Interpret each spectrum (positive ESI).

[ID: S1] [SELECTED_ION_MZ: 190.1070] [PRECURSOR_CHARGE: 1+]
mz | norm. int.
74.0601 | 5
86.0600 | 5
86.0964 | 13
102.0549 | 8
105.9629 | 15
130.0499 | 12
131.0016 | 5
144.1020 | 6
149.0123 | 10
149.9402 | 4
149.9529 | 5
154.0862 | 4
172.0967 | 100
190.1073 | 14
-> Composition C8H16NO4+; not identified further. Estimated probability 1.00. Retention time: 2.0 min.
Assigned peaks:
  74.0601 C3H8NO+
  86.0600 C4H8NO+
  86.0964 C5H12N+
  102.0549 C4H8NO2+ (loss of C4H8O2)
  130.0499 C5H8NO3+ (loss of C3H8O)
  144.1020 C7H14NO2+ (loss of CH2O2)
  154.0862 C8H12NO2+ (loss of 2 H2O)
  172.0967 C8H14NO3+ (loss of H2O)
  190.1073 C8H16NO4+ precursor

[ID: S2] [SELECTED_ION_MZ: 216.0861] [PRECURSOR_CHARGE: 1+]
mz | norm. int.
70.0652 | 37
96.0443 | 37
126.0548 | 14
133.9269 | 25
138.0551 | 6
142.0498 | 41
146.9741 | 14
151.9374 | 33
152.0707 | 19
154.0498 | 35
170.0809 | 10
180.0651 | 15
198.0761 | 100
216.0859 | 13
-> Likely formula C9H13NO5 ([M+H]+, ion C9H14NO5+). Estimated probability 0.96. Retention time: 1.6 min.
Ranked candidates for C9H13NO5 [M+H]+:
  O=C1C2CCC(O2)C(=O)N1CC(O)CO, p=0.38
  O=C1C2CCC(O2)C(=O)N1C(CO)CO, p=0.07
  CC1CC(=O)N(C(C(=O)O)C(C)O)C1=O, p=0.04
  other, p=0.51
Assigned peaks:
  70.0652 C4H8N+
  96.0443 C5H6NO+
  126.0548 C6H8NO2+ (loss of C3H6O3)
  138.0551 C7H8NO2+ (loss of C2H6O3)
  142.0498 C6H8NO3+ (loss of C3H6O2)
  152.0707 C8H10NO2+ (loss of CH2O2 + H2O)
  154.0498 C7H8NO3+ (loss of C2H6O2)
  170.0809 C8H12NO3+ (loss of CH2O2)
  180.0651 C9H10NO3+ (loss of 2 H2O)
  198.0761 C9H12NO4+ (loss of H2O)
  216.0859 C9H14NO5+ precursor

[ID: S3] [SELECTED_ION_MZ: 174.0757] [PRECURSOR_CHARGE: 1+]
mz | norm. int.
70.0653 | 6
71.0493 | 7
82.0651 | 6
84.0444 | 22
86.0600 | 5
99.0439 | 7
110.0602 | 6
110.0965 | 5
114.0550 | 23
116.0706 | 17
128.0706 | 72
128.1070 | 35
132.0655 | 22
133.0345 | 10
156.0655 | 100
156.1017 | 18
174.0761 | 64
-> Composition C7H12NO4+; not identified further. Estimated probability 1.00. Retention time: 0.9 min.
Ranked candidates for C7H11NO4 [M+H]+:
  1-(2-hydroxyethyl)-5-oxopyrrolidine-2-carboxylic acid, O=C(O)C1CCC(=O)N1CCO, p=0.16
  4-amino-5,6-dioxoheptanoic acid, CC(=O)C(=O)C(N)CCC(=O)O, p=0.04
  CC(=O)C(=O)NCCCC(=O)O (in silico), p=0.03
  other, p=0.77
Assigned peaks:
  70.0653 C4H8N+
  71.0493 C4H7O+
  82.0651 C5H8N+ (loss of C2H4O4)
  84.0444 C4H6NO+ (loss of C3H6O3)
  86.0600 C4H8NO+ (loss of C3H4O3)
  99.0439 C5H7O2+ (loss of C2H5NO2)
  110.0602 C6H8NO+ (loss of CH2O2 + H2O)
  114.0550 C5H8NO2+ (loss of C2H4O2)
  116.0706 C5H10NO2+ (loss of C2H2O2)
  128.0706 C6H10NO2+ (loss of CH2O2)
  132.0655 C5H10NO3+ (loss of C2H2O)
  156.0655 C7H10NO3+ (loss of H2O)
  174.0761 C7H12NO4+ precursor

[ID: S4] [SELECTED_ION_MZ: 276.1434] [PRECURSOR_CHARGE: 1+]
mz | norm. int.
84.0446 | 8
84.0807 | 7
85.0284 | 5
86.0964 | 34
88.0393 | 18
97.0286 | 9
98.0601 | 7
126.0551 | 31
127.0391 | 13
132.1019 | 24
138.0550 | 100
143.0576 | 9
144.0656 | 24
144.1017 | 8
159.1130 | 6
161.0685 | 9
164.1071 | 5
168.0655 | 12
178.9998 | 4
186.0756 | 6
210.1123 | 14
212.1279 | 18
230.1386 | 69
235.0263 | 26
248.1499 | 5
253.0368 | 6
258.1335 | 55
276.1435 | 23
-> Composition C12H22NO6+; not identified further. Estimated probability 1.00. Retention time: 1.8 min.
Assigned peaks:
  84.0446 C4H6NO+
  84.0807 C5H10N+
  85.0284 C4H5O2+
  86.0964 C5H12N+
  88.0393 C3H6NO2+
  97.0286 C5H5O2+
  98.0601 C5H8NO+
  126.0551 C6H8NO2+
  127.0391 C6H7O3+
  132.1019 C6H14NO2+
  138.0550 C7H8NO2+
  144.0656 C6H10NO3+
  144.1017 C7H14NO2+
  164.1071 C10H14NO+
  186.0756 C8H12NO4+ (loss of C4H10O2)
  210.1123 C11H16NO3+ (loss of CH6O3)
  212.1279 C11H18NO3+ (loss of CH2O2 + H2O)
  230.1386 C11H20NO4+ (loss of CH2O2)
  248.1499 C11H22NO5+ (loss of CO)
  258.1335 C12H20NO5+ (loss of H2O)
  276.1435 C12H22NO6+ precursor

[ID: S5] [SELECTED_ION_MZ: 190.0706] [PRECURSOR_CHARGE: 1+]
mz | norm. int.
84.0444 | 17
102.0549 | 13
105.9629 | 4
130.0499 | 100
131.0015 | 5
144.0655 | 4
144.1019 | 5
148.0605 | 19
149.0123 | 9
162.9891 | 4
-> N-acetyl-dl-glutamic acid, C7H11NO5, [M+H]+, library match (level 2). SMILES CC(=O)NC(CCC(=O)O)C(=O)O Stereochemistry is not determined. Retention time: 1.4 min.
Assigned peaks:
  84.0444 C4H6NO+
  102.0549 C4H8NO2+ (loss of C3H4O3)
  130.0499 C5H8NO3+ (piece *CC(NC(C)=O)C(=O)O)
  144.0655 C6H10NO3+ (loss of CH2O2)
  148.0605 C5H10NO4+ (loss of C2H2O)

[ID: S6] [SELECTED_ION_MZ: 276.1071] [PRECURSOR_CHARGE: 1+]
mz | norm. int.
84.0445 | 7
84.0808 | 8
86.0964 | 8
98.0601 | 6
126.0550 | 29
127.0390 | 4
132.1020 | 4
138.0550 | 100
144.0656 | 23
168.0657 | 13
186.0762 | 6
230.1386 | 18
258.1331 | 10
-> Composition C11H18NO7+; not identified further. Estimated probability 0.99. Retention time: 1.5 min.
Assigned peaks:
  84.0445 C4H6NO+
  84.0808 C5H10N+
  86.0964 C5H12N+
  98.0601 C5H8NO+
  126.0550 C6H8NO2+
  127.0390 C6H7O3+
  132.1020 C6H14NO2+
  138.0550 C7H8NO2+
  144.0656 C6H10NO3+
  168.0657 C8H10NO3+
  186.0762 C8H12NO4+ (loss of C3H6O3)

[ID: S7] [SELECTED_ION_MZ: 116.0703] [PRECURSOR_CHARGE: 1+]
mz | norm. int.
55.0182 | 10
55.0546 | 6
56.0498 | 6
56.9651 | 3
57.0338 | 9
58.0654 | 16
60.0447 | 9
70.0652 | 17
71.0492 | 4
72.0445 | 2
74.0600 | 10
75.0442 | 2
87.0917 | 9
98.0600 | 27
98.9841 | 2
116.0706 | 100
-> Composition C5H10NO2+; not identified further. Estimated probability 1.00. Retention time: 1.3 min.
Assigned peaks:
  55.0182 C3H3O+ (loss of C2H7NO)
  55.0546 C4H7+ (loss of CH3NO2)
  56.0498 C3H6N+ (loss of C2H4O2)
  57.0338 C3H5O+ (loss of C2H5NO)
  58.0654 C3H8N+ (loss of C2H2O2)
  60.0447 C2H6NO+ (loss of C3H4O)
  70.0652 C4H8N+ (loss of CH2O2)
  71.0492 C4H7O+ (loss of CH3NO)
  72.0445 C3H6NO+ (loss of C2H4O)
  74.0600 C3H8NO+ (loss of C2H2O)
  75.0442 C3H7O2+ (loss of C2H3N)
  98.0600 C5H8NO+ (loss of H2O)
  116.0706 C5H10NO2+ precursor

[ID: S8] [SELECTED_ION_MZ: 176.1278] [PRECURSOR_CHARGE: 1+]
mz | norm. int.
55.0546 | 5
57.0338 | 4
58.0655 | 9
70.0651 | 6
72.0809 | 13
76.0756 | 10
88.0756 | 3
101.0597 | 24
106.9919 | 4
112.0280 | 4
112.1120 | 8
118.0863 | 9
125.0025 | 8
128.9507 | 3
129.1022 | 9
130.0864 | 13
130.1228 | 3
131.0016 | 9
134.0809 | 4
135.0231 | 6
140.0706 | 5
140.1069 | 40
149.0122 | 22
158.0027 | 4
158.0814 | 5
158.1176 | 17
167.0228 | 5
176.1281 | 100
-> Likely formula C8H17NO3 ([M+H]+, ion C8H18NO3+). Estimated probability 0.97. Retention time: 1.4 min.
Ranked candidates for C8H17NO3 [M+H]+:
  5-(2-hydroxypropylamino)pentanoic acid, CC(O)CNCCCCC(=O)O, p=0.28
  5-(1-hydroxypropan-2-ylamino)pentanoic acid, CC(CO)NCCCCC(=O)O, p=0.09
  other, p=0.63
Assigned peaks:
  55.0546 C4H7+
  57.0338 C3H5O+
  58.0655 C3H8N+
  70.0651 C4H8N+
  72.0809 C4H10N+
  76.0756 C3H10NO+
  88.0756 C4H10NO+ (loss of C4H8O2)
  101.0597 C5H9O2+ (loss of C3H9NO)
  112.1120 C7H14N+ (loss of CH2O2 + H2O)
  118.0863 C5H12NO2+ (loss of C3H6O)
  130.0864 C6H12NO2+ (loss of C2H6O)
  130.1228 C7H16NO+ (loss of CH2O2)
  134.0809 C5H12NO3+ (loss of C3H6)
  140.1069 C8H14NO+ (loss of 2 H2O)
  158.1176 C8H16NO2+ (loss of H2O)
  176.1281 C8H18NO3+ precursor

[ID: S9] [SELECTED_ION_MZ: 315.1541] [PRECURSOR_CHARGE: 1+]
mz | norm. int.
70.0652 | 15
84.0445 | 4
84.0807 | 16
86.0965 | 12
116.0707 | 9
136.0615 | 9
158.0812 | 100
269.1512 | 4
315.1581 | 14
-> Composition C14H23N2O6+; not identified further. Estimated probability 0.99. Retention time: 2.2 min.
Assigned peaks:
  70.0652 C4H8N+
  84.0445 C4H6NO+
  84.0807 C5H10N+
  86.0965 C5H12N+
  116.0707 C5H10NO2+
  158.0812 C7H12NO3+
  315.1581 C14H23N2O6+ precursor

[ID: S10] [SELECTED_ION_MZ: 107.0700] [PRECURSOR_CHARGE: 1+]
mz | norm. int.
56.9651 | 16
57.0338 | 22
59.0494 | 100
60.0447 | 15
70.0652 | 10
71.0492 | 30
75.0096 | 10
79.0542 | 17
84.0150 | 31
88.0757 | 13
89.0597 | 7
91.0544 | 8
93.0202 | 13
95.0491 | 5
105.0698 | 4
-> Likely formula C4H10O3 ([M+H]+, ion C4H11O3+). Class: Organooxygen compounds. Estimated probability 1.00. Retention time: 1.0 min.
Ranked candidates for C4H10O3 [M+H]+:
  1-Deoxy-threitol, CC(O)C(O)CO, p=0.44
  1,2,4-Butanetriol, OCCC(O)CO, p=0.07
  2-(hydroxymethyl)propane-1,3-diol, OCC(CO)CO, p=0.03
  other, p=0.46
Assigned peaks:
  57.0338 C3H5O+ (loss of CH6O2)
  59.0494 C3H7O+ (loss of CH4O2)
  71.0492 C4H7O+ (loss of 2 H2O)
  89.0597 C4H9O2+ (loss of H2O)

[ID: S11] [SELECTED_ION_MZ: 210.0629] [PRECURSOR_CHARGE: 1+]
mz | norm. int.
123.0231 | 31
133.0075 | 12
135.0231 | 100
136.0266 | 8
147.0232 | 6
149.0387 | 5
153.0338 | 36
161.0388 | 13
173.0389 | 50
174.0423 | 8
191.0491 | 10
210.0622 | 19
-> No annotation. Retention time: 1.5 min.

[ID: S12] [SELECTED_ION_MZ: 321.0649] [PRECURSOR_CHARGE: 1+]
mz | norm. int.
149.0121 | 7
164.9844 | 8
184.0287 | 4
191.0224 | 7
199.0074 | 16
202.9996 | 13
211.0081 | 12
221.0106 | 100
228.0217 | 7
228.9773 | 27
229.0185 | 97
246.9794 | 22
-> Unassigned. Retention time: 1.4 min.

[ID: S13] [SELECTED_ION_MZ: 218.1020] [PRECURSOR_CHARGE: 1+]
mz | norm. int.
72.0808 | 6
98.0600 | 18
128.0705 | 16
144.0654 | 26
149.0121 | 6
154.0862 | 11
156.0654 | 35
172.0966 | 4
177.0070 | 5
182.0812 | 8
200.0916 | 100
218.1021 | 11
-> Likely formula C9H15NO5 ([M+H]+, ion C9H16NO5+). Estimated probability 0.88. Retention time: 2.1 min.
Assigned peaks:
  72.0808 C4H10N+
  98.0600 C5H8NO+
  128.0705 C6H10NO2+ (loss of C3H6O3)
  144.0654 C6H10NO3+ (loss of C3H6O2)
  154.0862 C8H12NO2+ (loss of CH2O2 + H2O)
  156.0654 C7H10NO3+ (loss of C2H6O2)
  172.0966 C8H14NO3+ (loss of CH2O2)
  182.0812 C9H12NO3+ (loss of 2 H2O)
  200.0916 C9H14NO4+ (loss of H2O)
  218.1021 C9H16NO5+ precursor

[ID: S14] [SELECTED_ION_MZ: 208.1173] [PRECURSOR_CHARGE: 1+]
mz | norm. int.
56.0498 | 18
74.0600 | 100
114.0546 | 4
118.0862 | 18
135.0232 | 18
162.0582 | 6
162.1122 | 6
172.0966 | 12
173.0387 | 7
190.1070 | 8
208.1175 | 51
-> Composition C8H18NO5+; not identified further. Estimated probability 0.99. Retention time: 0.9 min.
Assigned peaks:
  56.0498 C3H6N+
  74.0600 C3H8NO+
  114.0546 C5H8NO2+ (loss of C3H10O3)
  118.0862 C5H12NO2+ (loss of C3H6O3)
  162.1122 C7H16NO3+ (loss of CH2O2)
  172.0966 C8H14NO3+ (loss of 2 H2O)
  190.1070 C8H16NO4+ (loss of H2O)
  208.1175 C8H18NO5+ precursor

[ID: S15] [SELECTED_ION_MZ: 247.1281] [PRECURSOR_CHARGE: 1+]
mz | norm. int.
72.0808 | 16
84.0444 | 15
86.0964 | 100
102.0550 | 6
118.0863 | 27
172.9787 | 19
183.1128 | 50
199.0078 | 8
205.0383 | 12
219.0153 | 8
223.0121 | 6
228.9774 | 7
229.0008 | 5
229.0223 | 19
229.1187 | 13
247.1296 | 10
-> Likely formula C10H18N2O5 ([M+H]+, ion C10H19N2O5+). Class: Carboxylic acids and derivatives. Estimated probability 0.95. Retention time: 1.5 min.
Ranked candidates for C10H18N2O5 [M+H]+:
  Ile-Asp, CCC(C)C(N)C(=O)NC(CC(=O)O)C(=O)O, p=0.14
  Leu-Asp, CC(C)CC(N)C(=O)NC(CC(=O)O)C(=O)O, p=0.12
  Asp-Ile, CCC(C)C(NC(=O)C(N)CC(=O)O)C(=O)O, p=0.03
  other, p=0.71
Assigned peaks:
  72.0808 C4H10N+
  84.0444 C4H6NO+
  86.0964 C5H12N+
  102.0550 C4H8NO2+
  118.0863 C5H12NO2+
  183.1128 C9H15N2O2+ (loss of CH2O2 + H2O)
  229.1187 C10H17N2O4+ (loss of H2O)
  247.1296 C10H19N2O5+ precursor

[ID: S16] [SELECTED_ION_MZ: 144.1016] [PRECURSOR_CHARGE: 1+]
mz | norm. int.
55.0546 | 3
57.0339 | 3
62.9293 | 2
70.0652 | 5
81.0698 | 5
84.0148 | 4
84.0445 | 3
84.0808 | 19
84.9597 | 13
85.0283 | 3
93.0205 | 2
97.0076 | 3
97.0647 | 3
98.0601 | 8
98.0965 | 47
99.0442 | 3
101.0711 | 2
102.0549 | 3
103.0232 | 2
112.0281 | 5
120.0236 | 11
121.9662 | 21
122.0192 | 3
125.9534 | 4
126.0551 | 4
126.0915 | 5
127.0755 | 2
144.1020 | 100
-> Composition C7H14NO2+; not identified further. Estimated probability 1.00. Retention time: 1.4 min.
Assigned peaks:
  55.0546 C4H7+ (loss of C3H7NO2)
  57.0339 C3H5O+ (loss of C4H9NO)
  70.0652 C4H8N+ (loss of C3H6O2)
  81.0698 C6H9+ (loss of CH5NO2)
  84.0445 C4H6NO+ (loss of C3H8O)
  84.0808 C5H10N+ (loss of C2H4O2)
  85.0283 C4H5O2+ (loss of C3H9N)
  97.0647 C6H9O+ (loss of CH5NO)
  98.0601 C5H8NO+ (loss of C2H6O)
  98.0965 C6H12N+ (loss of CH2O2)
  99.0442 C5H7O2+ (loss of C2H7N)
  102.0549 C4H8NO2+ (loss of C3H6)
  126.0915 C7H12NO+ (loss of H2O)
  127.0755 C7H11O2+ (loss of NH3)
  144.1020 C7H14NO2+ precursor

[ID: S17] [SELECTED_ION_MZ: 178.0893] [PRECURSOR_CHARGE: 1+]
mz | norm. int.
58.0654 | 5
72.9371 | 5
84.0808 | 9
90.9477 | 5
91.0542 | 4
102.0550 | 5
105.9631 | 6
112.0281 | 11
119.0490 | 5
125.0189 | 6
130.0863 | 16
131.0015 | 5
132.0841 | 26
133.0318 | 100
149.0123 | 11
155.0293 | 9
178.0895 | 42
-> Likely formula C7H15NO2S ([M+H]+, ion C7H16NO2S+). Class: Carboxylic acids and derivatives. Estimated probability 1.00. Retention time: 1.5 min.
Ranked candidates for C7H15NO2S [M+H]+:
  2-(ethylamino)-4-methylsulfanylbutanoic acid, CCNC(CCSC)C(=O)O, p=0.11
  other, p=0.89
Assigned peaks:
  58.0654 C3H8N+
  84.0808 C5H10N+ (loss of C2H6O2S)
  91.0542 C7H7+ (loss of H9NO2S)
  102.0550 C4H8NO2+ (loss of C3H8S)
  130.0863 C6H12NO2+ (loss of CH4S)
  132.0841 C6H14NS+ (loss of CH2O2)
  133.0318 C5H9O2S+ (loss of C2H7N)
  178.0895 C7H16NO2S+ precursor

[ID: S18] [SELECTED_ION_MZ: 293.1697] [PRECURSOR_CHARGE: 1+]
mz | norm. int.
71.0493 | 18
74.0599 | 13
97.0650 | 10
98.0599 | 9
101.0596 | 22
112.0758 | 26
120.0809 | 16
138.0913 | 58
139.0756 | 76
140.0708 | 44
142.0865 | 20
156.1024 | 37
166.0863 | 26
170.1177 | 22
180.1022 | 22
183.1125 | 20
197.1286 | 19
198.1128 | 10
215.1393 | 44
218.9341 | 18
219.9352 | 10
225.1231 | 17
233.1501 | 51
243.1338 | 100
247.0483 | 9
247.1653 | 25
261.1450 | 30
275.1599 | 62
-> Best ion formula, uncertain: C12H25N2O6+. Estimated probability 0.81. Retention time: 2.0 min.
Assigned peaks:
  71.0493 C4H7O+
  74.0599 C3H8NO+
  97.0650 C6H9O+
  98.0599 C5H8NO+
  101.0596 C5H9O2+
  112.0758 C6H10NO+
  120.0809 C8H10N+
  138.0913 C8H12NO+
  139.0756 C8H11O2+
  140.0708 C7H10NO2+
  142.0865 C7H12NO2+
  156.1024 C8H14NO2+
  166.0863 C9H12NO2+
  170.1177 C9H16NO2+
  180.1022 C10H14NO2+
  183.1125 C9H15N2O2+
  197.1286 C10H17N2O2+ (loss of C2H8O4)
  198.1128 C10H16NO3+ (loss of C2H9NO3)
  215.1393 C10H19N2O3+ (loss of C2H6O3)
  225.1231 C11H17N2O3+ (loss of CH8O3)
  233.1501 C10H21N2O4+ (loss of C2H4O2)
  243.1338 C11H19N2O4+ (loss of CH6O2)
  247.1653 C11H23N2O4+ (loss of CH2O2)
  261.1450 C11H21N2O5+ (loss of CH4O)
  275.1599 C12H23N2O5+ (loss of H2O)

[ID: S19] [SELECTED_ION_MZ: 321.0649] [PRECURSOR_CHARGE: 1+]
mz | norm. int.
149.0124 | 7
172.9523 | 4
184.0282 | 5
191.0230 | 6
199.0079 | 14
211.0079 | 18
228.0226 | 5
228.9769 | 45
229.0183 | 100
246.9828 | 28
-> No annotation. Retention time: 1.0 min.

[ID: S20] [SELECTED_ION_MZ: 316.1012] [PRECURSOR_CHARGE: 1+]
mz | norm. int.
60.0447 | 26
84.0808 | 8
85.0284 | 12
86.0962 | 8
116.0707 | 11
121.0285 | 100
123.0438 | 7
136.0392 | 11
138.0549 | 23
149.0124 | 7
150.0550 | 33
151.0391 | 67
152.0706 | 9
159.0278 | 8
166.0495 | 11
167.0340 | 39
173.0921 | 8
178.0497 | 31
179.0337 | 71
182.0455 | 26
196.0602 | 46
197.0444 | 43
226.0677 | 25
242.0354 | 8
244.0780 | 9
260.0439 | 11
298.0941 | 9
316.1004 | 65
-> No annotation. Retention time: 1.7 min.

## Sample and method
Sample origin: Pan troglodytes
Instrument: Q Exactive
Run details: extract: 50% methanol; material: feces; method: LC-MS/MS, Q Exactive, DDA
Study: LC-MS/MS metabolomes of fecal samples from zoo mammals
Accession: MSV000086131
